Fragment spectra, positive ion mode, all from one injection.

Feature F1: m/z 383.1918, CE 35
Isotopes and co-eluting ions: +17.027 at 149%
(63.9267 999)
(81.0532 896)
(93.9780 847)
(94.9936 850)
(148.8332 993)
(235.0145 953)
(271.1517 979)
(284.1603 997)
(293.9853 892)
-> Unassigned. RT 309 s.

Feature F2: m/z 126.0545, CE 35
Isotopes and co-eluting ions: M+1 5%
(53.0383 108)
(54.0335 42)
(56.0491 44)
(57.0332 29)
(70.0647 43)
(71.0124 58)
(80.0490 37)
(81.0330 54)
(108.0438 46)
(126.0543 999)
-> Composition C6H8NO2+; not identified further. RT 310 s.
Peak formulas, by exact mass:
53.0383 C4H5+ (C2H3NO2 lost)
54.0335 C3H4N+ (C3H4O2 lost)
56.0491 C3H6N+ (C3H2O2 lost)
57.0332 C3H5O+ (C3H3NO lost)
70.0647 C4H8N+ (C2O2 lost)
71.0124 C3H3O2+ (C3H5N lost)
80.0490 C5H6N+ (CH2O2 lost)
81.0330 C5H5O+ (CH3NO lost)
108.0438 C6H6NO+ (H2O lost)
126.0543 precursor

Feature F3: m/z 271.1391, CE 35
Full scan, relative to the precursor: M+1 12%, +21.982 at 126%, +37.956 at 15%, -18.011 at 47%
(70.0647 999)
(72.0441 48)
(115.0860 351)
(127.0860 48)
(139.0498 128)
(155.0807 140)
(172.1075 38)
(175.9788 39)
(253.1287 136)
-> Likely formula C11H18N4O4 ([M+H]+, ion C11H19N4O4+). RT 310 s.
Ranked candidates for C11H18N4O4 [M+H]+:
CC(=O)NCC(=O)NCC(=O)N1CCCC1C(N)=O (in silico) (0.19)
not listed (0.81)
Peak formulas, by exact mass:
70.0647 C4H8N+
72.0441 C3H6NO+
115.0860 C5H11N2O+
127.0860 C6H11N2O+
139.0498 C6H7N2O2+
155.0807 C7H11N2O2+
253.1287 C11H17N4O3+ (H2O lost)

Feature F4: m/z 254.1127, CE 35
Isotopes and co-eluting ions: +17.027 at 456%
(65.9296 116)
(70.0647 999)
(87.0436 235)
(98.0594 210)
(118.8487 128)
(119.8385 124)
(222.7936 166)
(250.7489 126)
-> Composition C11H16N3O4+; not identified further. RT 311 s.
Peak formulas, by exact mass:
70.0647 C4H8N+
87.0436 C4H7O2+
98.0594 C5H8NO+

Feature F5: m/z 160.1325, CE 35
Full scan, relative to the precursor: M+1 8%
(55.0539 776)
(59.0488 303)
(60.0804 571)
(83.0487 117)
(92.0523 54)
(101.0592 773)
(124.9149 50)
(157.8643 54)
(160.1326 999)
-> Composition C8H18NO2+; not identified further. May be an in-source fragment. RT 311 s.
Peak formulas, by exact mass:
55.0539 C4H7+
59.0488 C3H7O+
60.0804 C3H10N+
83.0487 C5H7O+ (C3H11NO lost)
101.0592 C5H9O2+ (C3H9N lost)
160.1326 precursor

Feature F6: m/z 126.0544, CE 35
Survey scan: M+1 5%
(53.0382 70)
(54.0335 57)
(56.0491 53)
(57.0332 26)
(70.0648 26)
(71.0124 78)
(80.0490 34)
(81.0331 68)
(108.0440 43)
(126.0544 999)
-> Composition C6H8NO2+; not identified further. RT 313 s.
Peak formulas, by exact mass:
53.0382 C4H5+ (C2H3NO2 lost)
54.0335 C3H4N+ (C3H4O2 lost)
56.0491 C3H6N+ (C3H2O2 lost)
57.0332 C3H5O+ (C3H3NO lost)
70.0648 C4H8N+ (C2O2 lost)
71.0124 C3H3O2+ (C3H5N lost)
80.0490 C5H6N+ (CH2O2 lost)
81.0331 C5H5O+ (CH3NO lost)
108.0440 C6H6NO+ (H2O lost)
126.0544 precursor

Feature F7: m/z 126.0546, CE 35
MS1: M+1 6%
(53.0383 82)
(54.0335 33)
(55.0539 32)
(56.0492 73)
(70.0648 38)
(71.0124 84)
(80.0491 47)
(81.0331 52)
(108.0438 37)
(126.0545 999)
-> Composition C6H8NO2+; not identified further. RT 316 s.
Peak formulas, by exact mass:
53.0383 C4H5+ (C2H3NO2 lost)
54.0335 C3H4N+ (C3H4O2 lost)
55.0539 C4H7+ (C2HNO2 lost)
56.0492 C3H6N+ (C3H2O2 lost)
70.0648 C4H8N+ (C2O2 lost)
71.0124 C3H3O2+ (C3H5N lost)
80.0491 C5H6N+ (CH2O2 lost)
81.0331 C5H5O+ (CH3NO lost)
108.0438 C6H6NO+ (H2O lost)
126.0545 precursor

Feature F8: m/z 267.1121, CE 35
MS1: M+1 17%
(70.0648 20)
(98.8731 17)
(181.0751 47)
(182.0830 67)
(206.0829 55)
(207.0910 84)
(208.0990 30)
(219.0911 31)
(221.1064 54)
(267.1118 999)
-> Likely formula C16H14N2O2 ([M+H]+, ion C16H15N2O2+). RT 316 s.
Peak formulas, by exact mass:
70.0648 C4H8N+
181.0751 C12H9N2+ (C4H6O2 lost)
182.0830 C12H10N2+•
206.0829 C14H10N2+•
207.0910 C14H11N2+ (C2H4O2 lost)
208.0990 C14H12N2+•
219.0911 C15H11N2+ (CH4O2 lost)
221.1064 C15H13N2+ (CH2O2 lost)
267.1118 precursor

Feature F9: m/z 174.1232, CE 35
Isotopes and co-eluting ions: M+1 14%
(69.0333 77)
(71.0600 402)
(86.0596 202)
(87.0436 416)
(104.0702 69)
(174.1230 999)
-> Likely formula C7H15N3O2 ([M+H]+, ion C7H16N3O2+). RT 317 s.
Ranked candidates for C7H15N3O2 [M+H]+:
4-[[amino(dimethylamino)methylidene]amino]butanoic acid, CN(C)C(N)=NCCCC(=O)O (0.13)
not listed (0.87)
Peak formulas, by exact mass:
69.0333 C4H5O+
71.0600 C3H7N2+
86.0596 C4H8NO+ (C3H8N2O lost)
87.0436 C4H7O2+ (C3H9N3 lost)
104.0702 C4H10NO2+ (C3H6N2 lost)
174.1230 precursor

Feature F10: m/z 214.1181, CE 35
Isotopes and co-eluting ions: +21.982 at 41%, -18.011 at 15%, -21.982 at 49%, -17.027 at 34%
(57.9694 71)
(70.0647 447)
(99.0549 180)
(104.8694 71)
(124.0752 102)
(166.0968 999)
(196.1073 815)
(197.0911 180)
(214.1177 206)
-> Likely formula C9H15N3O3 ([M+H]+, ion C9H16N3O3+). RT 317 s.
Peak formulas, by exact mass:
70.0647 C4H8N+
99.0549 C4H7N2O+
124.0752 C7H10NO+ (C2H6N2O2 lost)
166.0968 C8H12N3O+ (CH4O2 lost)
196.1073 C9H14N3O2+ (H2O lost)
197.0911 C9H13N2O3+ (NH3 lost)
214.1177 precursor

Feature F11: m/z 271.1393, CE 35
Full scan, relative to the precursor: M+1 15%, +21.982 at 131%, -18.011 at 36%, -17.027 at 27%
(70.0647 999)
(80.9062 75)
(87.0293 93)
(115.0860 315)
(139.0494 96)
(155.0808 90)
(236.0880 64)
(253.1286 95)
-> Likely formula C11H18N4O4 ([M+H]+, ion C11H19N4O4+). RT 318 s.
Ranked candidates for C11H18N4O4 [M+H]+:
CC(=O)NCC(=O)NCC(=O)N1CCCC1C(N)=O (in silico) (0.19)
not listed (0.81)
Peak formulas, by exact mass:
70.0647 C4H8N+
115.0860 C5H11N2O+
139.0494 C6H7N2O2+
155.0808 C7H11N2O2+
253.1286 C11H17N4O3+ (H2O lost)

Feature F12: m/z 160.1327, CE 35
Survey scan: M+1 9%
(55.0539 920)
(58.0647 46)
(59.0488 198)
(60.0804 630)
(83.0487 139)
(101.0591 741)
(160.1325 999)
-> Composition C8H18NO2+; not identified further. May be an in-source fragment. RT 318 s.
Peak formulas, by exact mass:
55.0539 C4H7+
58.0647 C3H8N+
59.0488 C3H7O+
60.0804 C3H10N+
83.0487 C5H7O+ (C3H11NO lost)
101.0591 C5H9O2+ (C3H9N lost)
160.1325 precursor

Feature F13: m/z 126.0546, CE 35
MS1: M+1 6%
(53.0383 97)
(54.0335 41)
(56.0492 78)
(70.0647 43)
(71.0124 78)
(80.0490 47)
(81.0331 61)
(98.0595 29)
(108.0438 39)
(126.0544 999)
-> Likely formula C6H7NO2 ([M+H]+, ion C6H8NO2+). RT 318 s.
Ranked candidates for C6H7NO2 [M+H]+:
2-methyl-4H-1,4-oxazepin-5-one, CC1=CNC(=O)C=CO1 (0.06)
Cc1occc(=O)c1N (in silico) (0.04)
Cc1c(N)occc1=O (in silico) (0.03)
not listed (0.87)
Peak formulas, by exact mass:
53.0383 C4H5+ (C2H3NO2 lost)
54.0335 C3H4N+ (C3H4O2 lost)
56.0492 C3H6N+ (C3H2O2 lost)
70.0647 C4H8N+ (C2O2 lost)
71.0124 C3H3O2+ (C3H5N lost)
80.0490 C5H6N+ (CH2O2 lost)
81.0331 C5H5O+ (CH3NO lost)
98.0595 C5H8NO+ (CO lost)
108.0438 C6H6NO+ (H2O lost)
126.0544 precursor

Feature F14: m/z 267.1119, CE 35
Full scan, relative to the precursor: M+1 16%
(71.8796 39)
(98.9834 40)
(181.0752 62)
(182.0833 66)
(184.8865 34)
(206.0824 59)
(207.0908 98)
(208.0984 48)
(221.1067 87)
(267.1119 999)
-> Likely formula C16H14N2O2 ([M+H]+, ion C16H15N2O2+). RT 319 s.
Peak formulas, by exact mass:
181.0752 C12H9N2+ (C4H6O2 lost)
182.0833 C12H10N2+•
206.0824 C14H10N2+•
207.0908 C14H11N2+ (C2H4O2 lost)
208.0984 C14H12N2+•
221.1067 C15H13N2+ (CH2O2 lost)
267.1119 precursor

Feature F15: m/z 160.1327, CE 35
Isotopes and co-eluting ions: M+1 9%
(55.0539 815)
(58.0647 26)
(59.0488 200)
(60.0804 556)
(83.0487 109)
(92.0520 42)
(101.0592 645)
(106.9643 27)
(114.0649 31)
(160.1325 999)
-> Composition C8H18NO2+; not identified further. May be an in-source fragment. RT 321 s.
Peak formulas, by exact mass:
55.0539 C4H7+
59.0488 C3H7O+
60.0804 C3H10N+
83.0487 C5H7O+ (C3H11NO lost)
101.0592 C5H9O2+ (C3H9N lost)
160.1325 precursor

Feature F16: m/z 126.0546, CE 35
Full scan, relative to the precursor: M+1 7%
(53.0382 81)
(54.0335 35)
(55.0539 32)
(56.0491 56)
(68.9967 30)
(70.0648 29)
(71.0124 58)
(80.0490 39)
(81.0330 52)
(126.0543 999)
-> Likely formula C6H7NO2 ([M+H]+, ion C6H8NO2+). RT 321 s.
Ranked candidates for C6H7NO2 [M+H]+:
2-methyl-4H-1,4-oxazepin-5-one, CC1=CNC(=O)C=CO1 (0.06)
Cc1occc(=O)c1N (in silico) (0.04)
Cc1c(N)occc1=O (in silico) (0.03)
not listed (0.87)
Peak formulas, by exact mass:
53.0382 C4H5+ (C2H3NO2 lost)
54.0335 C3H4N+ (C3H4O2 lost)
55.0539 C4H7+ (C2HNO2 lost)
56.0491 C3H6N+ (C3H2O2 lost)
68.9967 C3HO2+ (C3H7N lost)
70.0648 C4H8N+ (C2O2 lost)
71.0124 C3H3O2+ (C3H5N lost)
80.0490 C5H6N+ (CH2O2 lost)
81.0330 C5H5O+ (CH3NO lost)
126.0543 precursor

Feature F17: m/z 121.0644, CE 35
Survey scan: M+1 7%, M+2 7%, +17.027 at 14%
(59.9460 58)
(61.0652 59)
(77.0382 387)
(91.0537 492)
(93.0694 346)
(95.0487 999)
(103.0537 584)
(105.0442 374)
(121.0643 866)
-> Composition C8H9O+; not identified further. RT 322 s.
Peak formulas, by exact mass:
77.0382 C6H5+ (C2H4O lost)
91.0537 C7H7+ (CH2O lost)
93.0694 C7H9+ (CO lost)
95.0487 C6H7O+ (C2H2 lost)
103.0537 C8H7+ (H2O lost)
121.0643 precursor

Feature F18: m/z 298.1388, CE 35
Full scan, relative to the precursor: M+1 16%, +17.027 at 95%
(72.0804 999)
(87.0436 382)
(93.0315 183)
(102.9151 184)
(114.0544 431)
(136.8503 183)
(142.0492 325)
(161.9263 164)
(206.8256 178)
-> Composition C13H20N3O5+; not identified further. RT 322 s.
Peak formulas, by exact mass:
72.0804 C4H10N+
87.0436 C4H7O2+
93.0315 C4H3N3+•
114.0544 C5H8NO2+
142.0492 C6H8NO3+

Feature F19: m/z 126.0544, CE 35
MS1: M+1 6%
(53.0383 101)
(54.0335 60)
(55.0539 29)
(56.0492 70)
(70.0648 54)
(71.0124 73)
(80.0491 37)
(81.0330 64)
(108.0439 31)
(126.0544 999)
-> Likely formula C6H7NO2 ([M+H]+, ion C6H8NO2+). RT 324 s.
Ranked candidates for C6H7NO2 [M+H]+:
2-methyl-4H-1,4-oxazepin-5-one, CC1=CNC(=O)C=CO1 (0.06)
Cc1occc(=O)c1N (in silico) (0.04)
Cc1c(N)occc1=O (in silico) (0.03)
not listed (0.87)
Peak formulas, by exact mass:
53.0383 C4H5+ (C2H3NO2 lost)
54.0335 C3H4N+ (C3H4O2 lost)
55.0539 C4H7+ (C2HNO2 lost)
56.0492 C3H6N+ (C3H2O2 lost)
70.0648 C4H8N+ (C2O2 lost)
71.0124 C3H3O2+ (C3H5N lost)
80.0491 C5H6N+ (CH2O2 lost)
81.0330 C5H5O+ (CH3NO lost)
108.0439 C6H6NO+ (H2O lost)
126.0544 precursor

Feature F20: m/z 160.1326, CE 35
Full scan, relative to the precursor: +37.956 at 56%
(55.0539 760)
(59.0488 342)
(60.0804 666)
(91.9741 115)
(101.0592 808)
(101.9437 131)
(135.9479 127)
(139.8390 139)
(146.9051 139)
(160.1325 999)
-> Composition C8H18NO2+; not identified further. RT 324 s.
Peak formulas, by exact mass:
55.0539 C4H7+
59.0488 C3H7O+
60.0804 C3H10N+
101.0592 C5H9O2+ (C3H9N lost)
160.1325 precursor

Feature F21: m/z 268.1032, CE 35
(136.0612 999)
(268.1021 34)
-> Likely formula C10H13N5O4 ([M+H]+, ion C10H14N5O4+). RT 325 s.
Ranked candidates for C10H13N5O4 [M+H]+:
Adenosine, Nc1ncnc2c1ncn2C1OC(CO)C(O)C1O (0.43)
2-(hydroxymethyl)-5-(2-imino-1H-purin-9-yl)oxolane-3,4-diol, N=c1nc2c(c[nH]1)ncn2C1OC(CO)C(O)C1O (0.07)
Nc1nncc2c1ncn2C1OC(CO)C(O)C1O (0.04)
2-(6-aminopurin-9-yl)oxane-3,4,5-triol, Nc1ncnc2c1ncn2C1OCC(O)C(O)C1O (0.04)
not listed (0.42)
Peak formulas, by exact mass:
136.0612 C5H6N5+
268.1021 precursor

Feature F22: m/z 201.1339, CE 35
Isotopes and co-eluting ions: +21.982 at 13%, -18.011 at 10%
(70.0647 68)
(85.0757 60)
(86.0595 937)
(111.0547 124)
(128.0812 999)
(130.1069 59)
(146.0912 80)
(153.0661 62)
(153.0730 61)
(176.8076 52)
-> Composition C8H17N4O2+; not identified further. RT 325 s.
Peak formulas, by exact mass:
70.0647 C4H8N+
85.0757 C4H9N2+
86.0595 C4H8NO+
111.0547 C5H7N2O+ (C3H10N2O lost)
128.0812 C5H10N3O+ (C3H7NO lost)
146.0912 C5H12N3O2+ (C3H5N lost)

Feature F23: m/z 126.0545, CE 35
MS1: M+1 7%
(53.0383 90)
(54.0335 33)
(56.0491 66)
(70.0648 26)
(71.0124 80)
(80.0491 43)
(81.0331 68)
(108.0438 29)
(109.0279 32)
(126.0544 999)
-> Likely formula C6H7NO2 ([M+H]+, ion C6H8NO2+). RT 327 s.
Ranked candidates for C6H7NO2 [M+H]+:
2-methyl-4H-1,4-oxazepin-5-one, CC1=CNC(=O)C=CO1 (0.06)
Cc1occc(=O)c1N (in silico) (0.04)
Cc1c(N)occc1=O (in silico) (0.03)
not listed (0.87)
Peak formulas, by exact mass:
53.0383 C4H5+ (C2H3NO2 lost)
54.0335 C3H4N+ (C3H4O2 lost)
56.0491 C3H6N+ (C3H2O2 lost)
70.0648 C4H8N+ (C2O2 lost)
71.0124 C3H3O2+ (C3H5N lost)
80.0491 C5H6N+ (CH2O2 lost)
81.0331 C5H5O+ (CH3NO lost)
108.0438 C6H6NO+ (H2O lost)
109.0279 C6H5O2+ (NH3 lost)
126.0544 precursor

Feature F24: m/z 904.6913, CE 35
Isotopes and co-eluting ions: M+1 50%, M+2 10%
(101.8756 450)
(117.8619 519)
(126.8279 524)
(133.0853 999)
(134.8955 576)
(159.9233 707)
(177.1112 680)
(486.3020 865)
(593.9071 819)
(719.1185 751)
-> Unknown. RT 328 s.

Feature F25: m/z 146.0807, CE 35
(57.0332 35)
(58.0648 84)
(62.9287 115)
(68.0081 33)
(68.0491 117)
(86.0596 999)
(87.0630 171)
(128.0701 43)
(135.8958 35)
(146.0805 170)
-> Likely formula C6H11NO3 ([M+H]+, ion C6H12NO3+). RT 330 s.
Ranked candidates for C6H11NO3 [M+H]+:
COC(=O)C1CC(O)CN1 (0.43)
not listed (0.57)
Peak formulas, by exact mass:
58.0648 C3H8N+ (C3H4O3 lost)
68.0491 C4H6N+ (C2H6O3 lost)
86.0596 C4H8NO+ (C2H4O2 lost)
128.0701 C6H10NO2+ (H2O lost)
146.0805 precursor

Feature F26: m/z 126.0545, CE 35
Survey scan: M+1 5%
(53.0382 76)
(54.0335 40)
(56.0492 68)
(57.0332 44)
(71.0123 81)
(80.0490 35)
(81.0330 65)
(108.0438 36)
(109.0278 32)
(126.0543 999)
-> Composition C6H8NO2+; not identified further. RT 330 s.
Peak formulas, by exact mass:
53.0382 C4H5+ (C2H3NO2 lost)
54.0335 C3H4N+ (C3H4O2 lost)
56.0492 C3H6N+ (C3H2O2 lost)
57.0332 C3H5O+ (C3H3NO lost)
71.0123 C3H3O2+ (C3H5N lost)
80.0490 C5H6N+ (CH2O2 lost)
81.0330 C5H5O+ (CH3NO lost)
108.0438 C6H6NO+ (H2O lost)
109.0278 C6H5O2+ (NH3 lost)
126.0543 precursor

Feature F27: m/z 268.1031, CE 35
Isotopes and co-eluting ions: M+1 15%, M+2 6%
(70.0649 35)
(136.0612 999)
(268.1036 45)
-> Composition C10H14N5O4+; not identified further. RT 331 s.
Ranked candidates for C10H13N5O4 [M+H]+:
2-(hydroxymethyl)-5-(2-imino-1H-purin-9-yl)oxolane-3,4-diol, N=c1nc2c(c[nH]1)ncn2C1OC(CO)C(O)C1O (0.14)
Adenosine, Nc1ncnc2c1ncn2C1OC(CO)C(O)C1O (0.08)
Nc1nncc2c1ncn2C1OC(CO)C(O)C1O (0.05)
not listed (0.73)
Peak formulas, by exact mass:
136.0612 C5H6N5+
268.1036 precursor

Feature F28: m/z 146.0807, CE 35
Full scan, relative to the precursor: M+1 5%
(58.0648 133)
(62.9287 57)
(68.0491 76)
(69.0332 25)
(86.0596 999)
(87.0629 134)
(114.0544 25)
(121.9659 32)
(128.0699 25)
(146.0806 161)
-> Likely formula C6H11NO3 ([M+H]+, ion C6H12NO3+). RT 333 s.
Ranked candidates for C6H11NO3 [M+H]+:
COC(=O)C1CC(O)CN1 (0.43)
not listed (0.57)
Peak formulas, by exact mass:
58.0648 C3H8N+ (C3H4O3 lost)
68.0491 C4H6N+ (C2H6O3 lost)
86.0596 C4H8NO+ (C2H4O2 lost)
146.0806 precursor

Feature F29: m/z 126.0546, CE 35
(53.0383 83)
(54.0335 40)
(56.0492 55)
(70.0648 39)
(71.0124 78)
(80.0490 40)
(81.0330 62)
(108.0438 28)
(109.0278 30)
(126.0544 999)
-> Composition C6H8NO2+; not identified further. RT 334 s.
Peak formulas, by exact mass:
53.0383 C4H5+ (C2H3NO2 lost)
54.0335 C3H4N+ (C3H4O2 lost)
56.0492 C3H6N+ (C3H2O2 lost)
70.0648 C4H8N+ (C2O2 lost)
71.0124 C3H3O2+ (C3H5N lost)
80.0490 C5H6N+ (CH2O2 lost)
81.0330 C5H5O+ (CH3NO lost)
108.0438 C6H6NO+ (H2O lost)
109.0278 C6H5O2+ (NH3 lost)
126.0544 precursor

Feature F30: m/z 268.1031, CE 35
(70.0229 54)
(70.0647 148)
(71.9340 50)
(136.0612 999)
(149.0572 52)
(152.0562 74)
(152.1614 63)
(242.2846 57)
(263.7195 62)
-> Best ion formula, uncertain: C10H14N5O4+. RT 335 s.
Ranked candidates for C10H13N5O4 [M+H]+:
2-(hydroxymethyl)-5-(2-imino-1H-purin-9-yl)oxolane-3,4-diol, N=c1nc2c(c[nH]1)ncn2C1OC(CO)C(O)C1O (0.14)
Adenosine, Nc1ncnc2c1ncn2C1OC(CO)C(O)C1O (0.05)
2-(6-aminopurin-9-yl)oxane-3,4,5-triol, Nc1ncnc2c1ncn2C1OCC(O)C(O)C1O (0.04)
not listed (0.77)
Peak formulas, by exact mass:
70.0647 C4H8N+
136.0612 C5H6N5+
152.0562 C5H6N5O+

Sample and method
Sample origin: Homo sapiens
MS platform: Obitrap ID-X Tribrid
Time: 790 days post-mortem
Clinical group: deceased body donor
Method: HILIC, positive ESI, metabolomics
Decomposition stage: Skeletonised
Material: tibial bone
Title: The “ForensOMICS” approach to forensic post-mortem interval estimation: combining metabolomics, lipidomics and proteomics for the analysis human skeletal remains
